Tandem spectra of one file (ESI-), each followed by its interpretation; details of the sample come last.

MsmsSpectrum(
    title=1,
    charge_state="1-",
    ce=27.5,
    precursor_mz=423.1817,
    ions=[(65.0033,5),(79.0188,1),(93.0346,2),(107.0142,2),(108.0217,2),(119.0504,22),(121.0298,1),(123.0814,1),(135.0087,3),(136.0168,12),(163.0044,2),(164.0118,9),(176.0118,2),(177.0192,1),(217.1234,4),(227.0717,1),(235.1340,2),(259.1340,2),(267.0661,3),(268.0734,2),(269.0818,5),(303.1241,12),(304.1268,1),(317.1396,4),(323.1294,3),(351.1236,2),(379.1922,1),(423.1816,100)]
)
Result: Likely formula C25H28O6 ([M-H]-, ion C25H27O6-).
Annotated peaks: 423.1816 C25H27O6- precursor; 379.1922 C24H27O4- (loss of CO2); 351.1236 C21H19O5- (loss of C4H8O); 323.1294 C20H19O4-; 317.1396 C18H21O5-; 303.1241 C17H19O5-; 269.0818 C16H13O4-; 267.0661 C16H11O4-; 259.1340 C16H19O3-; 235.1340 C14H19O3-; 227.0717 C14H11O3-; 217.1234 C14H17O2-; 177.0192 C9H5O4-; 136.0168 C7H4O3-•; 123.0814 C8H11O-; 121.0298 C7H5O2-; 119.0504 C8H7O-; 93.0346 C6H5O-; 79.0188 C5H3O-; 65.0033 C4HO-

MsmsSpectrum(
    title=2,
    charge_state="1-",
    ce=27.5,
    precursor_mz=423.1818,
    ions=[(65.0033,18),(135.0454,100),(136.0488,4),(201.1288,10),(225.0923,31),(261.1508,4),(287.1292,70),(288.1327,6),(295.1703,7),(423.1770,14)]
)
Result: The ion is C25H27O6-.
Annotated peaks: 423.1770 C25H27O6- precursor; 295.1703 C20H23O2-; 287.1292 C17H19O4-; 261.1508 C16H21O3-; 225.0923 C15H13O2-; 201.1288 C14H17O-; 135.0454 C8H7O2-; 65.0033 C4HO-

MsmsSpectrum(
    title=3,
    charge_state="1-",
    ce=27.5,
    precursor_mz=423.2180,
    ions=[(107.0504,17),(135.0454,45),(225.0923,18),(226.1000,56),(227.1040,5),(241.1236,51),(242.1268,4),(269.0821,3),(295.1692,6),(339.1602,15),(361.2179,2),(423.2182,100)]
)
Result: The ion is C26H31O5-. Likely class: Stilbenes.
Annotated peaks: 423.2182 C26H31O5- precursor; 361.2179 C25H29O2- (loss of CH2O3); 339.1602 C21H23O4- (loss of C5H8O); 269.0821 C16H13O4-; 241.1236 C16H17O2-; 226.1000 C15H14O2-•; 225.0923 C15H13O2-; 135.0454 C8H7O2-; 107.0504 C7H7O-

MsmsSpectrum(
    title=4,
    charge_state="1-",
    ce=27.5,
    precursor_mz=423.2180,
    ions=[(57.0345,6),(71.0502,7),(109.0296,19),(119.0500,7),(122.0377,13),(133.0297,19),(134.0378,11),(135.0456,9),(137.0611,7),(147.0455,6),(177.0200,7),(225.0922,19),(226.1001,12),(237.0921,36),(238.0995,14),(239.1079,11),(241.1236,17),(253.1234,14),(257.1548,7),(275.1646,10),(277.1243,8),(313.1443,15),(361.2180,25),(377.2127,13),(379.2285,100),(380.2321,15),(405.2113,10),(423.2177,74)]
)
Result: The ion is C26H31O5-.
Annotated peaks: 423.2177 C26H31O5- precursor; 379.2285 C25H31O3- (loss of CO2); 377.2127 C25H29O3- (loss of CH2O2); 361.2180 C25H29O2- (loss of CH2O3); 313.1443 C19H21O4-; 277.1243 C19H17O2-; 257.1548 C17H21O2-; 253.1234 C17H17O2-; 241.1236 C16H17O2-; 239.1079 C16H15O2-; 238.0995 C16H14O2-•; 237.0921 C16H13O2-; 226.1001 C15H14O2-•; 225.0922 C15H13O2-; 177.0200 C9H5O4-; 147.0455 C9H7O2-; 137.0611 C8H9O2-; 135.0456 C8H7O2-; 134.0378 C8H6O2-•; 133.0297 C8H5O2-; 122.0377 C7H6O2-•; 119.0500 C8H7O-; 109.0296 C6H5O2-; 71.0502 C4H7O-; 57.0345 C3H5O-

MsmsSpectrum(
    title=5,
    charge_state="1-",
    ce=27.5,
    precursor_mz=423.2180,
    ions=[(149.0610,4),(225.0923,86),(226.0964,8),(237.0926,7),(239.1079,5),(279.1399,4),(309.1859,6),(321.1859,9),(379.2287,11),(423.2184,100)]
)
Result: The ion is C26H31O5-. Likely class: Stilbenes.
Annotated peaks: 423.2184 C26H31O5- precursor; 379.2287 C25H31O3- (loss of CO2); 321.1859 C22H25O2-; 309.1859 C21H25O2-; 279.1399 C19H19O2-; 239.1079 C16H15O2-; 237.0926 C16H13O2-; 225.0923 C15H13O2-; 149.0610 C9H9O2-

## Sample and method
Species named by the depositors: Amorpha fruticosa
Acquired on: Q Exactive
Dataset: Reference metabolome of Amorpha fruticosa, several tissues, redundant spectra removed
